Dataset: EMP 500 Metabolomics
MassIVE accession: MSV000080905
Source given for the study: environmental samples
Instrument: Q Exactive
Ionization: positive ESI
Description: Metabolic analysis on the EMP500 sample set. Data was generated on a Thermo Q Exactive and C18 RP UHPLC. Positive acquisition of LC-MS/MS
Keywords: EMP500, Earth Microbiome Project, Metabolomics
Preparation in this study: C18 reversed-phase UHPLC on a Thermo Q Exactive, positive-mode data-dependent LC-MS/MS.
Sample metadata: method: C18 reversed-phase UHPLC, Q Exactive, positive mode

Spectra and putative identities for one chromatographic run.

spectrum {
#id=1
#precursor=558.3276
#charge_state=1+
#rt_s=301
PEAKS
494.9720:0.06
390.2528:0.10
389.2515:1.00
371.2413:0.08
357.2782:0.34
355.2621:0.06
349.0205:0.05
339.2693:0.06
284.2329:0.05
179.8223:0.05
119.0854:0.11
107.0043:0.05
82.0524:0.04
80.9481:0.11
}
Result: Not annotated.

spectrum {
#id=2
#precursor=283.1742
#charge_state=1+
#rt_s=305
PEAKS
283.1744:0.03 C12H27O7+ (precursor)
265.2517:0.08
247.2408:0.03
242.2834:0.09
239.1489:0.18 C10H23O6+ loss of C2H4O
177.1113:0.10 C8H17O4+
149.1322:0.05 C11H17+
133.0858:0.48 C6H13O3+
123.1165:0.03
121.1012:0.03
109.1011:0.17 C8H13+
97.1010:0.08 C7H13+
97.0648:0.07 C6H9O+
95.0855:0.10 C7H11+
93.0696:0.04 C7H9+
89.0597:1.00 C4H9O2+
87.0440:0.08 C4H7O2+
85.0649:0.03
83.0855:0.15 C6H11+
81.0701:0.10 C6H9+
80.9479:0.05
73.0286:0.20 C3H5O2+
71.0858:0.06 C5H11+
71.0494:0.06 C4H7O+
69.0702:0.24 C5H9+
67.0545:0.09 C5H7+
57.0705:0.09 C4H9+
55.0547:0.06 C4H7+
}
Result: The ion is C12H27O7+. Likely class: Organooxygen compounds. May be an in-source fragment. Confidence 1.00.

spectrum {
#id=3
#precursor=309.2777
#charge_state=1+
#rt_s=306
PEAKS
291.2681:0.39 C20H35O+ loss of H2O
273.2576:0.26 C20H33+ loss of 2 H2O
193.1589:0.25 C13H21O+
161.1326:0.25 C12H17+
153.1275:0.15 C10H17O+
151.1481:0.14 C11H19+
151.1117:0.15 C10H15O+
149.1326:0.14 C11H17+
147.1166:0.33 C11H15+
137.1324:0.30 C10H17+
135.1167:0.13 C10H15+
123.1166:0.53 C9H15+
121.1013:0.36 C9H13+
111.1166:0.44 C8H15+
109.1013:0.80 C8H13+
107.0854:0.26 C8H11+
99.0803:0.64 C6H11O+
97.1012:0.63 C7H13+
95.0855:1.00 C7H11+
93.0700:0.15 C7H9+
83.0856:0.84 C6H11+
81.0699:0.64 C6H9+
80.9481:0.45
71.0858:0.95 C5H11+
69.0702:0.96 C5H9+
67.0546:0.34 C5H7+
57.0703:0.69 C4H9+
55.0548:0.25 C4H7+
}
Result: The ion is C20H37O2+. Likely class: Fatty Acyls. Confidence 1.00.

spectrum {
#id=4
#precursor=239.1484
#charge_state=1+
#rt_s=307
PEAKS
239.1502:0.07 C10H23O6+ (precursor)
195.1227:0.14 C8H19O5+ loss of C2H4O
177.1124:0.04 C8H17O4+ loss of C2H6O2
151.0968:0.04 C6H15O4+ loss of C4H8O2
133.0858:0.41 C6H13O3+
107.0704:0.02
89.0597:1.00 C4H9O2+
87.0442:0.06 C4H7O2+
80.9480:0.02
73.0286:0.18 C3H5O2+
}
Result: The ion is C10H23O6+. Likely class: Organooxygen compounds. May be an in-source fragment. Confidence 1.00.

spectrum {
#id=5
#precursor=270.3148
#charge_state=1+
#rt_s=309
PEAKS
270.3150:1.00 C18H40N+ (precursor)
252.0823:0.01
124.0870:0.01
85.1012:0.17 C6H13+
83.0856:0.01
82.9448:0.02
80.9478:0.05
71.0857:0.27 C5H11+
57.0703:0.37 C4H9+
}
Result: The ion is C18H40N+. Likely class: Organonitrogen compounds. Confidence 1.00.

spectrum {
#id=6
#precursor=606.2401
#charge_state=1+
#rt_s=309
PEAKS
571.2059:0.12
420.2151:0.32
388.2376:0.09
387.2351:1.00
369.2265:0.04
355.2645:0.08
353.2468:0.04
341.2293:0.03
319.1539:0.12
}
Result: Unassigned.

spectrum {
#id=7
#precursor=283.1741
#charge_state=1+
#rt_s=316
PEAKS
283.1739:0.04 C12H27O7+ (precursor)
267.1452:0.02
242.2851:0.07
239.1487:0.16 C10H23O6+ loss of C2H4O
177.1130:0.08 C8H17O4+
133.0858:0.46 C6H13O3+
97.1014:0.06
95.0858:0.03
89.0597:1.00 C4H9O2+
87.0442:0.10 C4H7O2+
85.1015:0.02
83.0858:0.05
81.0702:0.05
80.9481:0.05
73.0286:0.19
71.0860:0.06
69.0703:0.07
57.0705:0.05
}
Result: Level 3: C12H26O7 | [M+H]+ | Hexaethylene glycol or isomer | OCCOCCOCCOCCOCCOCCO. Compound class: Organic oxygen compounds > Organooxygen compounds.

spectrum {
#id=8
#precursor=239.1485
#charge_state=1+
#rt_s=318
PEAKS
239.1508:0.04 C10H23O6+ (precursor)
223.1182:0.02
195.1223:0.15 C8H19O5+ loss of C2H4O
177.1125:0.04 C8H17O4+ loss of C2H6O2
151.0961:0.04
133.0858:0.42 C6H13O3+
107.0706:0.03
89.0597:1.00 C4H9O2+
87.0443:0.05 C4H7O2+
80.9481:0.04
73.0286:0.23 C3H5O2+
}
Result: The ion is C10H23O6+. Likely class: Organooxygen compounds. May be an in-source fragment. Confidence 1.00.

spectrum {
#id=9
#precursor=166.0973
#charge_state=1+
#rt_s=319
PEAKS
166.0973:0.42 C8H12N3O+ (precursor)
149.0707:0.04
148.0868:0.11 C8H10N3+ loss of H2O
125.0820:0.08
125.0708:0.09 C6H9N2O+ loss of C2H3N
124.0869:1.00 C6H10N3+ loss of C2H2O
107.0603:0.06 C6H7N2+ loss of C2H5NO
87.0441:0.02
84.9597:0.09
84.0444:0.04 C4H6NO+ loss of C4H6N2
83.0604:0.09 C4H7N2+ loss of C4H5NO
59.0607:0.03
}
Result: The ion is C8H12N3O+. Confidence 0.99.

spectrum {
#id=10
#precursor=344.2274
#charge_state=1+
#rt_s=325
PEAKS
327.2011:0.30 C14H31O8+ loss of NH3
221.1379:0.02
177.1122:0.16 C8H17O4+ from *CCOCCOCCOCCO
161.1324:0.02
145.1016:0.02
133.0859:0.54 C6H13O3+ from *CCOCCOCCO
131.0857:0.02
95.0853:0.04
90.9767:0.07
89.0597:1.00 C4H9O2+ from *CCOCCO
87.0439:0.07 C4H7O2+
82.9450:0.10
81.0702:0.07 C6H9+
80.9480:0.16
67.0545:0.02
}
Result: Best structure, with high confidence: heptaethylene glycol, OCCOCCOCCOCCOCCOCCOCCO (C14H30O8, [M+NH4]+). Likely class: Organooxygen compounds. Confidence 0.93.
Candidates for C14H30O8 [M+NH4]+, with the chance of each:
93% heptaethylene glycol, OCCOCCOCCOCCOCCOCCOCCO
7% none of these

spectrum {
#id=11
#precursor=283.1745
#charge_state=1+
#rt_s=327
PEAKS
283.1762:0.02 C12H27O7+ (precursor)
267.1444:0.03
259.8940:0.02
242.2840:0.07
239.1493:0.17 C10H23O6+ loss of C2H4O
236.8775:0.02
195.1221:0.02 C8H19O5+ loss of C4H8O2
184.8888:0.09
177.1123:0.09 C8H17O4+
151.0967:0.02 C6H15O4+
133.0858:0.44 C6H13O3+
97.1011:0.02
95.0856:0.03
89.0597:1.00 C4H9O2+
87.0440:0.12 C4H7O2+
82.9449:0.04
81.0699:0.03
80.9480:0.07
73.0286:0.22
69.0701:0.02
57.0703:0.03
}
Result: [M+H]+ of C12H26O7. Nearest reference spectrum Hexaethylene glycol, OCCOCCOCCOCCOCCOCCO; the fit is partial, so an isomer is as likely.

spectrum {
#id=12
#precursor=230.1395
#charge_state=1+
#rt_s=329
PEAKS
230.1404:1.00 C12H16N5+ (precursor)
220.8926:0.01
213.1137:0.01 C12H13N4+ loss of NH3
190.0980:0.02
189.1135:0.18 C10H13N4+ loss of C2H3N
165.9631:0.02
149.0713:0.07
148.0869:0.18 C8H10N3+ loss of C4H6N2
124.0867:0.01 C6H10N3+
121.9725:0.02
107.0604:0.02 C6H7N2+
82.9452:0.01
82.0659:0.01 C5H8N+
66.0383:0.01
}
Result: The ion is C12H16N5+. Confidence 0.94.

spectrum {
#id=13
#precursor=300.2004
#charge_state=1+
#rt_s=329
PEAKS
283.1746:0.38 C12H27O7+ loss of NH3
239.1479:0.02
184.8896:0.03
177.1122:0.16
133.0858:0.50 C6H13O3+ from *CCOCCOCCO
107.0699:0.02
89.0596:1.00 C4H9O2+ from *CCOCCO
87.0441:0.03
80.9479:0.02
}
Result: Best structure, with high confidence: Hexaethylene glycol, OCCOCCOCCOCCOCCOCCO (C12H26O7, [M+NH4]+). Likely class: Organooxygen compounds. Confidence 0.94.
Candidates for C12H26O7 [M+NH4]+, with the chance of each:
94% Hexaethylene glycol, OCCOCCOCCOCCOCCOCCO
6% none of these

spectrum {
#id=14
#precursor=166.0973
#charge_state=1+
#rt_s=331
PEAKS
166.0974:0.39 C8H12N3O+ (precursor)
149.0719:0.03
148.0868:0.10 C8H10N3+ loss of H2O
125.0905:0.03
125.0821:0.09
125.0709:0.08 C6H9N2O+ loss of C2H3N
124.0869:1.00 C6H10N3+ loss of C2H2O
107.0602:0.05 C6H7N2+ loss of C2H5NO
87.0441:0.02
84.9597:0.03
84.0444:0.04 C4H6NO+ loss of C4H6N2
83.0604:0.07 C4H7N2+ loss of C4H5NO
59.0608:0.03
}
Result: The ion is C8H12N3O+. Confidence 0.99.

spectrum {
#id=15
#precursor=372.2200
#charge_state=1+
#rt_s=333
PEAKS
355.1967:0.03
327.2013:0.26 C14H31O8+ loss of CH3NO
221.1391:0.02
177.1116:0.17 C8H17O4+
134.0892:0.04
133.0859:0.60 C6H13O3+
132.1019:0.03
107.0703:0.03
90.9766:0.03
90.0628:0.03
89.0597:1.00 C4H9O2+
87.0443:0.03
86.0963:0.08
82.9449:0.03
80.9479:0.15
73.0287:0.58 C3H5O2+
}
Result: C15H34NO9+; most likely C15H30O9 as [M+NH4]+. No structure assigned. Likely class: Carboxylic acids and derivatives. Confidence 0.98.
Candidates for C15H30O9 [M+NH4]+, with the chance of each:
22% O=COCCOCCOCCOCCOCCOCCOCCO (in silico)
5% O=C(O)CCOCCOCCOCCOCCOCCOCCO
73% none of these

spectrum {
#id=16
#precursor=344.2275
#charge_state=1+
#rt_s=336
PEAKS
328.2036:0.02
327.2010:0.30 C14H31O8+ loss of NH3
212.2420:0.02
177.1119:0.12 C8H17O4+ from *CCOCCOCCOCCO
162.9077:0.03
133.0858:0.64 C6H13O3+ from *CCOCCOCCO
107.0706:0.03
90.9769:0.04
89.0597:1.00 C4H9O2+ from *CCOCCO
87.0444:0.07 C4H7O2+
82.9450:0.11
80.9479:0.19
57.0704:0.04
}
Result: Best structure, with high confidence: heptaethylene glycol, OCCOCCOCCOCCOCCOCCOCCO (C14H30O8, [M+NH4]+). Likely class: Organooxygen compounds. Confidence 0.94.
Candidates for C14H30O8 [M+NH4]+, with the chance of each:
94% heptaethylene glycol, OCCOCCOCCOCCOCCOCCOCCO
6% none of these

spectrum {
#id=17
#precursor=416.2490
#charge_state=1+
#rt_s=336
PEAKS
399.2149:0.03
371.2279:0.15 C16H35O9+ loss of CH3NO
205.1072:0.04
184.8898:0.03
177.1124:0.14 C8H17O4+
133.0859:0.64 C6H13O3+
119.0857:0.04 C9H11+
116.0707:0.24
89.0597:1.00 C4H9O2+
87.0442:0.04 C4H7O2+
82.9451:0.02
80.9480:0.17
73.0286:0.59 C3H5O2+
57.8941:0.02
}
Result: The ion is C17H38NO10+. Confidence 0.90.

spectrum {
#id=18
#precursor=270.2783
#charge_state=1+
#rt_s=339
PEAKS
270.2787:1.00 C17H36NO+ (precursor)
224.1066:0.01
148.0864:0.01
133.0862:0.01
89.0595:0.01
85.1012:0.07 C6H13+
82.9449:0.04
80.9480:0.03
73.0283:0.01
71.0858:0.12 C5H11+
66.9454:0.01
57.0703:0.17 C4H9+
}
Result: The ion is C17H36NO+. Confidence 0.99.

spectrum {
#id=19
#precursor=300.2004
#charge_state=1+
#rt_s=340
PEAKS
284.1772:0.03
283.1746:0.40 C12H27O7+ loss of NH3
242.8444:0.02
195.1227:0.02
184.8887:0.08
177.1120:0.17
133.0858:0.56 C6H13O3+ from *CCOCCOCCO
107.0705:0.02
89.0596:1.00 C4H9O2+ from *CCOCCO
87.0441:0.04
80.9478:0.02
}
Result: Best structure, with high confidence: Hexaethylene glycol, OCCOCCOCCOCCOCCOCCO (C12H26O7, [M+NH4]+). Likely class: Organooxygen compounds. Confidence 0.94.
Candidates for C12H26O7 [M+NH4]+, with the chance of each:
94% Hexaethylene glycol, OCCOCCOCCOCCOCCOCCO
6% none of these

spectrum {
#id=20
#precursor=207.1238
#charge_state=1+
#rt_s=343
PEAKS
207.1253:0.40 C10H15N4O+ (precursor)
190.0976:0.16 C10H12N3O+ loss of NH3
184.0012:0.06
166.0974:0.33 C8H12N3O+ loss of C2H3N
165.9909:0.03
165.1134:1.00 C8H13N4+ loss of C2H2O
165.0773:0.03
164.1177:0.03
150.0664:0.03
149.0709:0.17 C8H9N2O+ loss of C2H6N2
149.0591:0.06
148.0867:0.31 C8H10N3+ loss of C2H5NO
147.0910:0.02
133.9745:0.16
125.0710:0.06 C6H9N2O+ loss of C4H6N2
124.0868:0.32 C6H10N3+ loss of C4H5NO
115.9640:0.36
107.0603:0.03
87.0441:0.05
84.0443:0.03
83.0604:0.21 C4H7N2+
80.9479:0.71
73.0649:0.02
73.0287:0.03
59.0608:0.03
}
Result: The ion is C10H15N4O+. Confidence 1.00.

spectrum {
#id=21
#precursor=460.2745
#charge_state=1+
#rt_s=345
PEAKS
443.2479:0.05 C19H39O11+ loss of NH3
431.9596:0.03
415.2529:0.05 C18H39O10+ loss of CH3NO
405.7849:0.03
177.1120:0.15 C8H17O4+
134.0897:0.04
133.0860:0.64 C6H13O3+
122.1279:0.03
117.0548:0.04
100.0571:0.03
89.0597:1.00 C4H9O2+
87.0438:0.04
82.9449:0.06
80.9479:0.30
73.0286:0.95 C3H5O2+
}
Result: C19H42NO11+; most likely C19H38O11 as [M+NH4]+. No structure assigned. Likely class: Carboxylic acids and derivatives. Confidence 0.95.
Candidates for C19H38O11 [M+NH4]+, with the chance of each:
21% O=COCCOCCOCCOCCOCCOCCOCCOCCOCCO (in silico)
79% none of these

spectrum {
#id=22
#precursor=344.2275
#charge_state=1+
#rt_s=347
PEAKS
328.2062:0.02
327.2010:0.31 C14H31O8+ loss of NH3
283.1750:0.03
177.1120:0.17 C8H17O4+ from *CCOCCOCCOCCO
162.9077:0.03
133.0858:0.67 C6H13O3+ from *CCOCCOCCO
89.0597:1.00 C4H9O2+ from *CCOCCO
87.0442:0.05 C4H7O2+
82.9449:0.17
80.9478:0.13
}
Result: Best structure, with high confidence: heptaethylene glycol, OCCOCCOCCOCCOCCOCCOCCO (C14H30O8, [M+NH4]+). Confidence 0.95.
Candidates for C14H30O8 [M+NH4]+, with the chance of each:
95% heptaethylene glycol, OCCOCCOCCOCCOCCOCCOCCO
5% none of these
